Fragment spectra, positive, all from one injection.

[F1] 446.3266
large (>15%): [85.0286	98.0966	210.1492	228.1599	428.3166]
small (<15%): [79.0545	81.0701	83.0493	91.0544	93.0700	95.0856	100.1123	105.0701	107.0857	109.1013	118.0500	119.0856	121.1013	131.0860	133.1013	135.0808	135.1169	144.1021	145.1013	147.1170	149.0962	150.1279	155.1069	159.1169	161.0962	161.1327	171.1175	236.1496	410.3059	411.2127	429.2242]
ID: Not annotated. It comes off at 9.6 min.

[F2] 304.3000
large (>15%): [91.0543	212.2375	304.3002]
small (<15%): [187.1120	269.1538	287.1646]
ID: The ion is C21H38N+. Likely class: Benzene and substituted derivatives. Estimated probability 1.00. It comes off at 9.7 min.
Peak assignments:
- 304.3002 C21H38N+ (precursor)
- 212.2375 C14H30N+ (loss of C7H8)
- 91.0543 C7H7+

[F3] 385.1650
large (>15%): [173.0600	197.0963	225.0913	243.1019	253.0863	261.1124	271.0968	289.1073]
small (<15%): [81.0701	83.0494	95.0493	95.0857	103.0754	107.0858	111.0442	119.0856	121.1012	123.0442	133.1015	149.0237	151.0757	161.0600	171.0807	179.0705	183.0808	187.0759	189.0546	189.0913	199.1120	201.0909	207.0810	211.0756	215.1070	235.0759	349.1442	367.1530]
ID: The ion is C22H25O6+. Estimated probability 0.99. It comes off at 9.8 min.
Peak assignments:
- 349.1442 C22H21O4+ (loss of 2 H2O)
- 289.1073 C16H17O5+ (loss of C6H8O)
- 271.0968 C16H15O4+ (loss of C6H10O2)
- 261.1124 C15H17O4+ (loss of C7H8O2)
- 253.0863 C16H13O3+ (loss of C6H12O3)
- 243.1019 C15H15O3+ (loss of C7H10O3)
- 235.0759 C16H11O2+ (loss of C6H14O4)
- 225.0913 C15H13O2+ (loss of C7H12O4)
- 215.1070 C14H15O2+ (loss of C8H10O4)
- 211.0756 C14H11O2+ (loss of C8H14O4)
- 207.0810 C15H11O+ (loss of C7H14O5)
- 199.1120 C14H15O+ (loss of C8H10O5)
- 197.0963 C14H13O+ (loss of C8H12O5)
- 189.0913 C12H13O2+ (loss of C10H12O4)
- 189.0546 C11H9O3+ (loss of C11H16O3)
- 187.0759 C12H11O2+ (loss of C10H14O4)
- 183.0808 C13H11O+
- 179.0705 C10H11O3+
- 173.0600 C11H9O2+
- 171.0807 C12H11O+
- 161.0600 C10H9O2+
- 123.0442 C7H7O2+
- 119.0856 C9H11+
- 111.0442 C6H7O2+
- 107.0858 C8H11+
- 103.0754 C5H11O2+
- 95.0857 C7H11+
- 95.0493 C6H7O+
- 83.0494 C5H7O+
- 81.0701 C6H9+

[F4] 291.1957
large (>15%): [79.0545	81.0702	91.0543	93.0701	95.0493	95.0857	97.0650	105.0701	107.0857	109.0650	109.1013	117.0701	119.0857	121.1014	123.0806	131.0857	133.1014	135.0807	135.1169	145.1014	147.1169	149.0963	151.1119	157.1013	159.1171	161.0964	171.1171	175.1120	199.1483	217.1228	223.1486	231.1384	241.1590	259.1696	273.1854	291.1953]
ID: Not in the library, but it fragments like 8-[3-oxo-2-[(E)-pent-2-enyl]cyclopenten-1-yl]octanoic acid (CCC=CCC1=C(CCCCCCCC(=O)O)CCC1=O) offset by -2.0157 = -H2. So [M+H]+ of C18H26O3. The formula is firmer than the structure. It comes off at 9.9 min.
Peak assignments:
- 291.1953 C18H27O3+ (precursor)
- 273.1854 C18H25O2+ (loss of H2O)
- 231.1384 C15H19O2+ (loss of C3H8O)
- 217.1228 C14H17O2+ (loss of C4H10O)
- 175.1120 C12H15O+ (loss of C6H12O2)
- 171.1171 C13H15+ (loss of C5H12O3)
- 161.0964 C11H13O+ (loss of C7H14O2)
- 159.1171 C12H15+ (loss of C6H12O3)
- 157.1013 C12H13+ (loss of C6H14O3)
- 149.0963 C10H13O+ (loss of C8H14O2)
- 147.1169 C11H15+ (loss of C7H12O3)
- 135.1169 C10H15+ (loss of C8H12O3)
- 135.0807 C9H11O+ (loss of C9H16O2)
- 131.0857 C10H11+ (loss of C8H16O3)
- 123.0806 C8H11O+ (loss of C10H16O2)
- 121.1014 C9H13+ (loss of C9H14O3)
- 119.0857 C9H11+ (loss of C9H16O3)
- 117.0701 C9H9+ (loss of C9H18O3)
- 109.1013 C8H13+ (loss of C10H14O3)
- 109.0650 C7H9O+ (loss of C11H18O2)
- 107.0857 C8H11+ (loss of C10H16O3)
- 105.0701 C8H9+ (loss of C10H18O3)
- 97.0650 C6H9O+ (loss of C12H18O2)
- 95.0857 C7H11+ (loss of C11H16O3)
- 95.0493 C6H7O+ (loss of C12H20O2)
- 93.0701 C7H9+ (loss of C11H18O3)
- 91.0543 C7H7+
- 81.0702 C6H9+
- 79.0545 C6H7+

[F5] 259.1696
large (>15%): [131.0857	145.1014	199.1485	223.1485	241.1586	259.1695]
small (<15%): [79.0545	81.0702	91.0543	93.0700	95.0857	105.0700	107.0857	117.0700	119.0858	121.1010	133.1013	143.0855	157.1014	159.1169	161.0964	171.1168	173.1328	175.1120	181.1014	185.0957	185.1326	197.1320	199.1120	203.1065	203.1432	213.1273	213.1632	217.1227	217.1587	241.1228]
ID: The ion is C17H23O2+. Estimated probability 1.00. May be an in-source fragment of F4. It comes off at 9.9 min.
Peak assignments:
- 259.1695 C17H23O2+ (precursor)
- 241.1586 C17H21O+ (loss of H2O)
- 223.1485 C17H19+ (loss of 2 H2O)
- 217.1587 C15H21O+ (loss of C2H2O)
- 217.1227 C14H17O2+ (loss of C3H6)
- 213.1632 C16H21+ (loss of CH2O2)
- 213.1273 C15H17O+ (loss of C2H6O)
- 203.1432 C14H19O+ (loss of C3H4O)
- 203.1065 C13H15O2+ (loss of C4H8)
- 199.1485 C15H19+ (loss of C2H4O2)
- 199.1120 C14H15O+ (loss of C3H8O)
- 197.1320 C15H17+ (loss of C2H6O2)
- 185.1326 C14H17+ (loss of C3H6O2)
- 185.0957 C13H13O+ (loss of C4H10O)
- 181.1014 C14H13+ (loss of C3H10O2)
- 175.1120 C12H15O+ (loss of C5H8O)
- 173.1328 C13H17+ (loss of C4H6O2)
- 171.1168 C13H15+ (loss of C4H8O2)
- 161.0964 C11H13O+ (loss of C6H10O)
- 159.1169 C12H15+ (loss of C5H8O2)
- 157.1014 C12H13+ (loss of C5H10O2)
- 143.0855 C11H11+ (loss of C6H12O2)
- 131.0857 C10H11+ (loss of C7H12O2)
- 121.1010 C9H13+ (loss of C8H10O2)
- 119.0858 C9H11+ (loss of C8H12O2)
- 117.0700 C9H9+ (loss of C8H14O2)
- 107.0857 C8H11+ (loss of C9H12O2)
- 105.0700 C8H9+ (loss of C9H14O2)
- 95.0857 C7H11+ (loss of C10H12O2)
- 93.0700 C7H9+ (loss of C10H14O2)
- 91.0543 C7H7+ (loss of C10H16O2)
- 81.0702 C6H9+ (loss of C11H14O2)
- 79.0545 C6H7+ (loss of C11H16O2)

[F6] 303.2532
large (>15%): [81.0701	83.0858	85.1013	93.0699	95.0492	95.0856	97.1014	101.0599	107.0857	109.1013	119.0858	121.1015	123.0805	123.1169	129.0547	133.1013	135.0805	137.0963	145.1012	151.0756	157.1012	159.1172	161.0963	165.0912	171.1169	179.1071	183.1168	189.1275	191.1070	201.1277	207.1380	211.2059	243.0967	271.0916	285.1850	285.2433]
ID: C17H35O4+; most likely C17H34O4 as [M+H]+. No structure assigned. Estimated probability 0.97. It comes off at 9.9 min.
Peak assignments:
- 285.2433 C17H33O3+ (loss of H2O)
- 211.2059 C14H27O+ (loss of C3H8O3)
- 159.1172 C12H15+ (loss of C5H20O4)
- 137.0963 C9H13O+ (loss of C8H22O3)
- 135.0805 C9H11O+ (loss of C8H24O3)
- 129.0547 C6H9O3+ (loss of C11H26O)
- 123.1169 C9H15+ (loss of C8H20O4)
- 123.0805 C8H11O+ (loss of C9H24O3)
- 121.1015 C9H13+ (loss of C8H22O4)
- 119.0858 C9H11+ (loss of C8H24O4)
- 109.1013 C8H13+ (loss of C9H22O4)
- 107.0857 C8H11+ (loss of C9H24O4)
- 101.0599 C5H9O2+
- 97.1014 C7H13+
- 95.0856 C7H11+
- 95.0492 C6H7O+
- 93.0699 C7H9+
- 85.1013 C6H13+
- 83.0858 C6H11+
- 81.0701 C6H9+

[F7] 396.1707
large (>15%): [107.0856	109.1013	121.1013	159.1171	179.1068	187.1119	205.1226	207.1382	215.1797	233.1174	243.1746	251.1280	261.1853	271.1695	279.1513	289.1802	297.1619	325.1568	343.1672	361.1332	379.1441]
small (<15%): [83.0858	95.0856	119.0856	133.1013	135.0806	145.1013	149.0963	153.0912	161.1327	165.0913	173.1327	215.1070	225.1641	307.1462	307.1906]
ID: The ion is C18H32Cl2NO4+. Estimated probability 0.91. It comes off at 10.0 min.
Peak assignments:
- 379.1441 C18H29Cl2O4+ (loss of NH3)
- 361.1332 C18H27Cl2O3+ (loss of H2O + NH3)
- 297.1619 C17H26ClO2+ (loss of CH6ClNO2)
- 279.1513 C17H24ClO+ (loss of CH8ClNO3)
- 261.1853 C17H25O2+ (loss of CH7Cl2NO2)
- 243.1746 C17H23O+ (loss of CH9Cl2NO3)
- 225.1641 C17H21+ (loss of CH11Cl2NO4)
- 215.1797 C16H23+ (loss of C2H9Cl2NO4)
- 207.1382 C13H19O2+ (loss of C5H13Cl2NO2)
- 205.1226 C13H17O2+ (loss of C5H15Cl2NO2)
- 187.1119 C13H15O+
- 179.1068 C11H15O2+
- 173.1327 C13H17+
- 165.0913 C10H13O2+
- 161.1327 C12H17+
- 159.1171 C12H15+
- 153.0912 C9H13O2+
- 149.0963 C10H13O+
- 135.0806 C9H11O+
- 121.1013 C9H13+
- 119.0856 C9H11+
- 109.1013 C8H13+
- 107.0856 C8H11+
- 95.0856 C7H11+
- 83.0858 C6H11+

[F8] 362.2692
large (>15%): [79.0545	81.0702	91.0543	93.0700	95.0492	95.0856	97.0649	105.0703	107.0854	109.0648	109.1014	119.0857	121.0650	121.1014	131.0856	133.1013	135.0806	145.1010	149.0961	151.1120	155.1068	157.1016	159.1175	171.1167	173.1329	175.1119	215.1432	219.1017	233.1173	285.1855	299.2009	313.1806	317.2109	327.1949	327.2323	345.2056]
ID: C22H36NO3+; most likely C22H32O3 as [M+NH4]+. No structure assigned. Estimated probability 0.94. It comes off at 10.2 min.
Peak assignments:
- 327.2323 C22H31O2+ (loss of H2O + NH3)
- 317.2109 C20H29O3+ (loss of C2H7N)
- 299.2009 C20H27O2+ (loss of C2H9NO)
- 285.1855 C19H25O2+ (loss of C3H11NO)
- 233.1173 C14H17O3+ (loss of C8H19N)
- 219.1017 C13H15O3+ (loss of C9H21N)
- 215.1432 C15H19O+ (loss of C7H17NO2)
- 175.1119 C12H15O+ (loss of C10H21NO2)
- 173.1329 C13H17+ (loss of C9H19NO3)
- 171.1167 C13H15+ (loss of C9H21NO3)
- 159.1175 C12H15+
- 157.1016 C12H13+
- 155.1068 C9H15O2+
- 151.1120 C10H15O+
- 149.0961 C10H13O+
- 135.0806 C9H11O+
- 131.0856 C10H11+
- 121.1014 C9H13+
- 121.0650 C8H9O+
- 119.0857 C9H11+
- 109.1014 C8H13+
- 109.0648 C7H9O+
- 107.0854 C8H11+
- 105.0703 C8H9+
- 97.0649 C6H9O+
- 95.0856 C7H11+
- 95.0492 C6H7O+
- 93.0700 C7H9+
- 91.0543 C7H7+
- 81.0702 C6H9+
- 79.0545 C6H7+

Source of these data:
Source given for the study: Ocean Environmental Samples
MS platform: Q Exactive
Method: Q Exactive
Data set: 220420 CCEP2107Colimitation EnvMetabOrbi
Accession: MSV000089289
